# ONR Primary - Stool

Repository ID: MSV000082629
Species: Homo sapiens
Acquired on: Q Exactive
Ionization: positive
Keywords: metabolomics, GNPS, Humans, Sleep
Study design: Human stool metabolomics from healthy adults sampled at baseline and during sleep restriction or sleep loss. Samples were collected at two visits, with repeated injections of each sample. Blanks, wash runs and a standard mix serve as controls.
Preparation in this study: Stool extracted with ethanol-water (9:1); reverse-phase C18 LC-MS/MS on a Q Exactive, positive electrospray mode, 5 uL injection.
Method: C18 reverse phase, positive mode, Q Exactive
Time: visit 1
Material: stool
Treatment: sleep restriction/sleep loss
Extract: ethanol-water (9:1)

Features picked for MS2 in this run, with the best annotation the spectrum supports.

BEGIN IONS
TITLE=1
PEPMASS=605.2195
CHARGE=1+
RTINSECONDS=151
185.042 5 C6H10NaO5+
257.079 1 C13H14NaO4+
275.089 1 C13H16NaO5+
411.139 2
427.135 8 C21H24NaO8+
428.142 1
442.159 3 C22H27NaO8+•
443.167 28 C22H28NaO8+
444.171 1
605.220 100 C28H38NaO13+ precursor
END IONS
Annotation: C28H38NaO13+; most likely C28H38O13 as [M+Na]+. No structure assigned.
Chance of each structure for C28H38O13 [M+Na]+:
  COc1cc(C2c3cc(OC)c(OC4OC(CO)C(O)C(O)C4O)c(OC)c3CC(CO)C2CO)cc(OC)c1O: 0.13
  COc1cc(C2CC(CO)C(Cc3cc(OC)c(OC4OC(CO)C(O)C(O)C4O)c(OC)c3)O2)cc(OC)c1O: 0.03
  other: 0.84

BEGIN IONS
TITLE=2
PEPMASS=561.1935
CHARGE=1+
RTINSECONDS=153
83.985 2
161.962 2
185.043 3 C6H10NaO5+
369.129 3
399.140 25 C20H24NaO7+
561.194 100 C26H34NaO12+ precursor
END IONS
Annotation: The ion is C26H34NaO12+.
Chance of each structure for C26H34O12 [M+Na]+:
  Diosbulbinoside F, COC(=O)C1CC(O)CC2C1=C(OC1OC(CO)C(O)C(O)C1O)CC1C(=O)OC(c3ccoc3)CC12C: 0.28
  other: 0.72

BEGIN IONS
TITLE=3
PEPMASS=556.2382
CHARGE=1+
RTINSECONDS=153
167.070 38 C9H11O3+
175.075 48 C11H11O2+
181.086 44 C10H13O3+
271.095 9
273.115 8
301.105 10
303.120 11
347.149 100 C19H23O6+
348.151 9
402.870 8
END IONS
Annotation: C26H38NO12+; most likely C26H34O12 as [M+NH4]+. No structure assigned.

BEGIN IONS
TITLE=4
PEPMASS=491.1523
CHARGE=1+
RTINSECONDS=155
205.047 100 C9H10NaO4+
206.051 4
231.063 2
266.076 22 C11H15NaO6+•
267.082 6
491.152 22 C22H28NaO11+ precursor
END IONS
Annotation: C22H28NaO11+; most likely C22H28O11 as [M+Na]+. No structure assigned.
Chance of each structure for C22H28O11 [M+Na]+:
  COc1cc(C(=O)C(CO)Oc2c(OC)cc(C(O)C(O)CO)cc2OC)cc(OC)c1O (in silico): 0.19
  other: 0.81

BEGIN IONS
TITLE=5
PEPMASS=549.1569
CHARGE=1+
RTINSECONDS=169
89.060 5 C4H9O2+
133.085 3
205.048 4 C9H10NaO4+
206.055 36 C9H11NaO4+•
207.063 16 C9H12NaO4+
340.106 4
355.989 3
365.085 20 C15H18NaO9+
446.363 3
549.158 100 C24H30NaO13+ precursor
END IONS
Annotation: C24H30NaO13+; most likely C24H30O13 as [M+Na]+. No structure assigned.
Chance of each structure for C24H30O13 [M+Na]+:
  COc1cc(C(=O)OCC2OC(Oc3c(OC)cc(CO)cc3OC)C(O)C(O)C2O)cc(OC)c1O (in silico): 0.20
  other: 0.80

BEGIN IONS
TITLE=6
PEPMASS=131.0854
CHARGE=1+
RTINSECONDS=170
71.930 8
72.937 17
90.948 7
91.054 38 C7H7+ loss of C3H4
103.054 58 C8H7+ loss of C2H4
113.964 9
116.062 8 C9H8+•
125.961 9
129.070 8
131.085 100 C10H11+ precursor
END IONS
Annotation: The ion is C10H11+.

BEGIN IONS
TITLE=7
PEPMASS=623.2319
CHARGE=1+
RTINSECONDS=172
205.047 40 C9H10NaO4+
219.062 7 C10H12NaO4+
234.086 100 C11H15NaO4+•
249.074 11 C11H14NaO5+
252.984 6
312.029 6
381.116 14 C16H22NaO9+
395.130 35
461.179 40 C22H30NaO9+
623.232 50 C28H40NaO14+ precursor
END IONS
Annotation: C28H40NaO14+; most likely C28H40O14 as [M+Na]+. No structure assigned.
Chance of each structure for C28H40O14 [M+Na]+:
  COc1cc(CCCO)cc(OC)c1OC(CO)C(O)c1cc(OC)c(OC2OC(CO)C(O)C(O)C2O)c(OC)c1 (in silico): 0.16
  other: 0.84

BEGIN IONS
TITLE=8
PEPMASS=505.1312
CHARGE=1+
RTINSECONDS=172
89.060 4 C4H9O2+
102.985 4
112.898 4
181.050 5 C9H9O4+
192.039 61 C8H9NaO4+•
193.047 10 C8H10NaO4+
213.103 5
335.072 6
412.113 5
505.130 100 C22H26NaO12+ precursor
END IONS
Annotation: C22H26NaO12+; most likely C22H26O12 as [M+Na]+. No structure assigned.

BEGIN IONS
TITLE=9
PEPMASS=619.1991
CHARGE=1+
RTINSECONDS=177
123.044 2
185.042 2
211.096 3 C11H15O4+
230.054 9 C11H11NaO4+•
311.147 3 C14H24NaO6+
456.137 4
457.088 3
457.147 65 C22H26NaO9+
458.152 3
619.198 100 C28H36NaO14+ precursor
END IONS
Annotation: C28H36NaO14+; most likely C28H36O14 as [M+Na]+. No structure assigned.
Chance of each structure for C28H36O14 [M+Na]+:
  COc1cc(C=CCO)cc(OC)c1OC(CO)C(=O)c1cc(OC)c(OC2OC(CO)C(O)C(O)C2O)c(OC)c1 (in silico): 0.17
  COc1cc(C(=O)C2COC(c3cc(OC)c(OC4OC(CO)C(O)C(O)C4O)c(OC)c3)C2CO)cc(OC)c1O: 0.04
  COc1cc(C2OCC(C(=O)c3c(OC)cc(OC4OC(CO)C(O)C(O)C4O)cc3OC)C2CO)cc(OC)c1O: 0.03
  other: 0.76

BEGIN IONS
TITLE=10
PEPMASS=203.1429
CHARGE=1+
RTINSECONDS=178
119.085 57 C9H11+ loss of C5H8O
133.101 7 C10H13+ loss of C4H6O
143.086 9 C11H11+ loss of C3H8O
143.107 13
145.101 9 C11H13+ loss of C3H6O
157.101 13 C12H13+ loss of C2H6O
159.117 100 C12H15+ loss of C2H4O
175.112 9 C12H15O+ loss of C2H4
185.132 8 C14H17+ loss of H2O
203.143 40 C14H19O+ precursor
END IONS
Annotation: The ion is C14H19O+.

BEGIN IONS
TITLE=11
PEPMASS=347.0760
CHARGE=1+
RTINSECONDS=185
99.044 6 C5H7O2+
109.065 5 C7H9O+
137.059 5 C8H9O2+
167.070 5 C9H11O3+
175.076 7 C11H11O2+
181.086 5
314.041 18 C16H10O7+•
317.029 68 C15H9O8+ loss of C2H6
332.052 40 C16H12O8+•
347.076 100 C17H15O8+ precursor
END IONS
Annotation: The ion is C17H15O8+.

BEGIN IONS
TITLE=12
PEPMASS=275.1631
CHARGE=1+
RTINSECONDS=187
107.085 22 C8H11+
109.065 43 C7H9O+
119.085 22 C9H11+
123.080 26
135.080 25
171.117 27 C13H15+
175.112 23 C12H15O+
189.127 100 C13H17O+ loss of C4H6O2
257.154 24 C17H21O2+ loss of H2O
275.165 74 C17H23O3+ precursor
END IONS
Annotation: The ion is C17H23O3+.

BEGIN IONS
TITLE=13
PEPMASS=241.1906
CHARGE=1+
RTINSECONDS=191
81.045 17 C4H5N2+
82.053 7
95.060 8 C5H7N2+
95.085 7 C7H11+
99.044 9 C5H7O2+
177.139 51 C11H17N2+ loss of C2H8O2
181.050 44
195.149 51 C11H19N2O+ loss of C2H6O
223.181 46 C13H23N2O+ loss of H2O
241.191 100 C13H25N2O2+ precursor
END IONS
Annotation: The ion is C13H25N2O2+.

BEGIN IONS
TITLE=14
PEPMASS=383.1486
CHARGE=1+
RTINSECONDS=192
263.106 30 C18H15O2+
291.101 38 C19H15O3+ loss of C3H8O3
319.096 21 C20H15O4+ loss of C2H8O2
323.127 33 C20H19O4+ loss of C2H4O2
330.109 28 C18H18O6+•
337.106 29 C20H17O5+ loss of C2H6O
351.123 55 C21H19O5+ loss of CH4O
352.129 30 C21H20O5+•
368.126 27 C21H20O6+•
383.150 100 C22H23O6+ precursor
END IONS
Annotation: The ion is C22H23O6+.

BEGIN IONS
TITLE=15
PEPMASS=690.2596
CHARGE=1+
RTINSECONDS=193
71.049 11 C4H7O+
85.029 12 C4H5O2+
129.055 7 C6H9O3+
146.081 6
164.092 3
181.049 100 C9H9O4+
182.053 5
185.081 11 C9H13O4+
199.060 7 C9H11O5+
325.092 7 C15H17O8+
END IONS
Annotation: C30H44NO17+; most likely C30H40O17 as [M+NH4]+. No structure assigned.
Chance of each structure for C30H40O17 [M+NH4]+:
  COc1cc(OC)c(OC2OC(COC(=O)c3cc(OC)c(OC4OC(C)C(O)C(O)C4O)c(OC)c3)C(O)C(O)C2O)c(OC)c1 (in silico): 0.07
  COc1cc(OC2OC(COC(=O)c3cc(OC)c(OC4OC(C)C(O)C(O)C4O)c(OC)c3)C(O)C(O)C2O)cc(OC)c1OC (in silico): 0.06
  other: 0.87

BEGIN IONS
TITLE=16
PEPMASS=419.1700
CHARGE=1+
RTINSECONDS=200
105.070 6 C8H9+
133.065 9 C9H9O+
161.060 37 C10H9O2+
167.070 100 C9H11O3+
168.074 6
193.086 19 C11H13O3+
207.065 4 C11H11O4+
221.080 3
253.107 8 C13H17O5+
401.159 11 C22H25O7+ loss of H2O
END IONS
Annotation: C22H27O8+; most likely C22H26O8 as [M+H]+. No structure assigned.
Chance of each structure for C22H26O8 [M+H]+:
  3,4-bis[(4-hydroxy-3,5-dimethoxyphenyl)methyl]oxolan-2-one, COc1cc(CC2COC(=O)C2Cc2cc(OC)c(O)c(OC)c2)cc(OC)c1O (in silico): 0.11
  other: 0.89

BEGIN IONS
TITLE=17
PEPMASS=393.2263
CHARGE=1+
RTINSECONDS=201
99.044 35 C5H7O2+
123.081 32
125.096 57 C8H13O+
149.096 34 C10H13O+
151.039 99 C8H7O3+
163.112 35 C11H15O+
178.062 54 C10H10O3+•
196.073 36 C10H12O4+•
197.045 36
393.227 100 C22H33O6+ precursor
END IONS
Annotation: The ion is C22H33O6+.

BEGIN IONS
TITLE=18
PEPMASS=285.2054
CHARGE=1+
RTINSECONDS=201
71.049 29 C4H7O+
95.049 46 C6H7O+
107.085 31 C8H11+
127.111 31 C8H15O+
163.112 38
181.122 32 C11H17O2+
199.096 100 C10H15O4+ loss of C6H14
221.060 29
225.090 47
253.086 85
END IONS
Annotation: The ion is C16H29O4+.

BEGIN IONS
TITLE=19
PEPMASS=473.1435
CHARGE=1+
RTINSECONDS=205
181.049 100 C9H9O4+
182.053 6
204.078 5
216.078 5
217.050 5 C12H9O4+
232.073 5
244.073 5
247.096 30 C14H15O4+
275.091 69 C15H15O5+
293.102 5 C15H17O6+
END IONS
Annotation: The ion is C24H25O10+.

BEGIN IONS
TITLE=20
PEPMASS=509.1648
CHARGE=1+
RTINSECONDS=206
85.029 3
181.049 100 C9H9O4+
182.054 3
197.081 3
247.097 2
275.091 11 C15H15O5+
283.081 6 C13H15O7+
293.102 3
END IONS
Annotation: The ion is C24H29O12+.

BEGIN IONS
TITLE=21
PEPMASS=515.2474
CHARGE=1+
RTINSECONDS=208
103.039 22 C4H7O3+
107.085 27 C8H11+
127.039 24 C6H7O3+
133.101 100 C10H13+
137.096 43 C9H13O+
145.049 11 C6H9O4+
149.133 11 C11H17+
151.039 10 C8H7O3+
191.143 98 C13H19O+
209.154 30 C13H21O2+
END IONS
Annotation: C25H39O11+; most likely C25H38O11 as [M+H]+. No structure assigned.
Chance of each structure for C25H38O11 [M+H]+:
  CC1=CC(=O)CC(C)(C)C1C=CC(C)OC1OC(CO)C(O)C(OC(=O)CC(C)(O)CC(=O)O)C1O (in silico): 0.08
  CC1=CC(=O)CC(C)(C)C1C=CC(C)OC1OC(COC(=O)CC(C)(O)CC(=O)O)C(O)C(O)C1O (in silico): 0.07
  other: 0.85

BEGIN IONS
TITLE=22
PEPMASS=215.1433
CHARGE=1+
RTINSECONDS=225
95.086 19 C7H11+
145.101 22 C11H13+ loss of C4H6O
157.101 71 C12H13+ loss of C3H6O
159.081 16 C11H11O+ loss of C4H8
169.102 18 C13H13+ loss of C2H6O
171.117 16 C13H15+ loss of C2H4O
173.096 28 C12H13O+ loss of C3H6
173.132 26 C13H17+ loss of C2H2O
197.133 30 C15H17+ loss of H2O
215.143 100 C15H19O+ precursor
END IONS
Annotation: The ion is C15H19O+. Class: Prenol lipids.

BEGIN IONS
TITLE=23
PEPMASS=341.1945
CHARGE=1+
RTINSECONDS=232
83.086 64 C6H11+
97.065 34 C6H9O+
107.086 44 C8H11+
109.065 37 C7H9O+
111.081 49 C7H11O+
123.080 28
125.096 46 C8H13O+
143.070 41 C7H11O3+
175.097 38 C8H15O4+
341.198 100 C18H29O6+ precursor
END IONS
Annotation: The ion is C18H29O6+.

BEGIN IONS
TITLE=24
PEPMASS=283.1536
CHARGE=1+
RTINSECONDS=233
71.049 7 C4H7O+
93.070 6 C7H9+
95.049 6 C6H7O+
99.044 16 C5H7O2+
107.049 100 C7H7O+
109.065 6 C7H9O+
121.065 6 C8H9O+
133.065 10 C9H9O+
147.080 9 C10H11O+
189.128 8 C13H17O+ loss of C2H6O4
END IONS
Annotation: C15H23O5+; most likely C15H22O5 as [M+H]+. No structure assigned.

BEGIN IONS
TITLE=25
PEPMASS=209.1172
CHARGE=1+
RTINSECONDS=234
69.034 55 C4H5O+
95.086 52 C7H11+
97.065 40 C6H9O+
107.086 40 C8H11+
121.101 45
123.080 46
125.060 100 C7H9O2+ loss of C5H8O
151.112 38
163.112 50
209.117 54 C12H17O3+ precursor
END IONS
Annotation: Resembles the [M+H-2H2O]+ spectrum of Dihydrojasmonic Acid (CCCCCC1C(=O)CCC1CC(=O)O, m/z 177.1274); the precursor differs by +O2. (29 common, 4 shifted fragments) That gives C12H17O3+. The scaffold is a hypothesis.

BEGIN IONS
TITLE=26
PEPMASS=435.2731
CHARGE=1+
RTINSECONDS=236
99.044 37 C5H7O2+
107.086 25 C8H11+
109.065 24 C7H9O+
125.096 54 C8H13O+
149.096 22 C10H13O+
163.112 21 C11H15O+
165.091 22 C10H13O2+
183.102 26 C10H15O3+
417.263 20 C25H37O5+ loss of H2O
435.279 100
END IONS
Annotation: The ion is C25H39O6+.

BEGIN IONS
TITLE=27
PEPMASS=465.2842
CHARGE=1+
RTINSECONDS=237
85.065 96 C5H9O+
95.086 53 C7H11+
99.044 45 C5H7O2+
107.086 59 C8H11+
109.065 44 C7H9O+
111.080 100 C7H11O+
119.085 50 C9H11+
125.096 49 C8H13O+
133.101 43 C10H13+
429.263 41 C26H37O5+ loss of 2 H2O
END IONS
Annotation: The ion is C26H41O7+.

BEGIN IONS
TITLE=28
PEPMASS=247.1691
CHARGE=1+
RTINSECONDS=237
105.070 21 C8H9+
119.086 28 C9H11+
133.101 26 C10H13+
145.101 48 C11H13+
159.117 36 C12H15+ loss of C4H8O2
161.096 21 C11H13O+ loss of C5H10O
187.112 27 C13H15O+ loss of C3H8O
187.148 56 C14H19+ loss of C2H4O2
205.122 34 C13H17O2+ loss of C3H6
247.169 100 C16H23O2+ precursor
END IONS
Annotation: The ion is C16H23O2+.

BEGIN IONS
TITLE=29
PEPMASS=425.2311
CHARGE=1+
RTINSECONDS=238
69.034 31 C4H5O+
99.044 20 C5H7O2+
133.101 19 C10H13+
171.117 18 C13H15+
189.127 19 C13H17O+
229.159 22 C16H21O+
361.216 27 C25H29O2+ loss of CH2O2 + H2O
379.228 46 C25H31O3+ loss of CH2O2
389.211 44 C26H29O3+ loss of 2 H2O
407.222 100 C26H31O4+ loss of H2O
END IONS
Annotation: Tentative composition C26H33O5+.

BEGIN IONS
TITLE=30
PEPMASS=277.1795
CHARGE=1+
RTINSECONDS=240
81.070 21 C6H9+
93.070 29 C7H9+
107.086 28 C8H11+
125.060 41 C7H9O2+
135.117 26 C10H15+
147.117 25 C11H15+
163.112 32 C11H15O+
191.107 54 C12H15O2+ loss of C5H10O
259.169 34 C17H23O2+ loss of H2O
277.180 100 C17H25O3+ precursor
END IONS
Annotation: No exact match. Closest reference: Dihydroartemisinin, CC1CCC2C(C)C(O)OC3OC4(C)CCC1C32OO4 ([M+H-2H2O]+ 249.1485), shifted by +28.0313 (+C2H4). 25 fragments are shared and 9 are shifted. That gives C17H25O3+. The formula is firmer than the structure.

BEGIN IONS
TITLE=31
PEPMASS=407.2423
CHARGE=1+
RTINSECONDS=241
93.070 29 C7H9+
95.086 31 C7H11+
99.044 45 C5H7O2+
107.086 34 C8H11+
109.065 38 C7H9O+
123.080 36
125.096 36 C8H13O+
135.081 38
153.091 29 C9H13O2+
407.244 100 C23H35O6+ precursor
END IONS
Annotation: Level 4: C23H34O6 | [M+H]+.

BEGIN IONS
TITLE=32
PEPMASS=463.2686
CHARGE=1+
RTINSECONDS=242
59.050 16 C3H7O+
71.049 34 C4H7O+
95.086 16 C7H11+
99.044 100 C5H7O2+
107.086 18 C8H11+
121.101 16
133.101 21 C10H13+
139.075 30 C8H11O2+
145.101 18 C11H13+
463.269 16 C26H39O7+ precursor
END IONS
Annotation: The ion is C26H39O7+.

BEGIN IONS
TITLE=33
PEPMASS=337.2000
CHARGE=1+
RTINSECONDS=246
95.049 15 C6H7O+
95.086 16 C7H11+
107.086 22 C8H11+
109.065 16 C7H9O+
121.101 14
123.080 15
125.096 13 C8H13O+
209.117 17 C12H17O3+
319.190 15 C19H27O4+ loss of H2O
337.199 100 C19H29O5+ precursor
END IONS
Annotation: C19H29O5+; most likely C19H28O5 as [M+H]+. No structure assigned.

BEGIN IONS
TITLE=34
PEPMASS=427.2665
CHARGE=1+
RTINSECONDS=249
59.050 4 C3H7O+
71.049 4 C4H7O+
81.070 4 C6H9+
93.070 5 C7H9+
95.086 4 C7H11+
99.044 5 C5H7O2+
119.086 4 C9H11+
125.096 5 C8H13O+
133.101 4 C10H13+
427.267 100 C23H39O7+ precursor
END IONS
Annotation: Tentative composition C23H39O7+.

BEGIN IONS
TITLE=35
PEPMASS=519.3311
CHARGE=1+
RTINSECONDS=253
95.049 64 C6H7O+
99.044 79 C5H7O2+
107.085 69 C8H11+
109.101 61 C8H13+
123.080 73
125.096 100 C8H13O+
127.112 62 C8H15O+
135.080 70
149.096 63 C10H13O+
163.112 74 C11H15O+
END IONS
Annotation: The ion is C30H47O7+.

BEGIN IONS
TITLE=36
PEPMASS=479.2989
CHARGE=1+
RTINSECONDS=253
69.034 22 C4H5O+
99.044 24 C5H7O2+
107.085 27 C8H11+
109.065 21 C7H9O+
121.101 22
123.080 26
125.096 100 C8H13O+
127.112 20 C8H15O+
149.096 20 C10H13O+
163.112 25 C11H15O+
END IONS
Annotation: The ion is C27H43O7+.

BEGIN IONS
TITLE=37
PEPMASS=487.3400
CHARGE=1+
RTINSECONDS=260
71.049 31 C4H7O+
81.070 37 C6H9+
93.070 32 C7H9+
95.086 31 C7H11+
97.101 50 C7H13+
107.086 46 C8H11+
109.101 37 C8H13+
125.096 100 C8H13O+
163.112 30 C11H15O+
189.112 43 C9H17O4+
END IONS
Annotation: The ion is C30H47O5+.

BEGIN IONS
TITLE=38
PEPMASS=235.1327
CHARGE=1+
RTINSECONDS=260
93.070 34 C7H9+
105.070 36 C8H9+
109.065 32 C7H9O+
119.085 33 C9H11+
133.101 30 C10H13+
149.096 33 C10H13O+ loss of C4H6O2
175.111 41 C12H15O+ loss of C2H4O2
189.127 37 C13H17O+ loss of CH2O2
217.123 33
235.132 100 C14H19O3+ precursor
END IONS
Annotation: Level 3: related to the [M+H]+ ion of Eremofortin B, CC(C)=C1CC2(C)C(=CC1=O)C1OC1C(O)C2C, with -CH2 (-14.0157 Da). (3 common, 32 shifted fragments) So [M+H]+ of C14H18O3. The scaffold is a hypothesis.
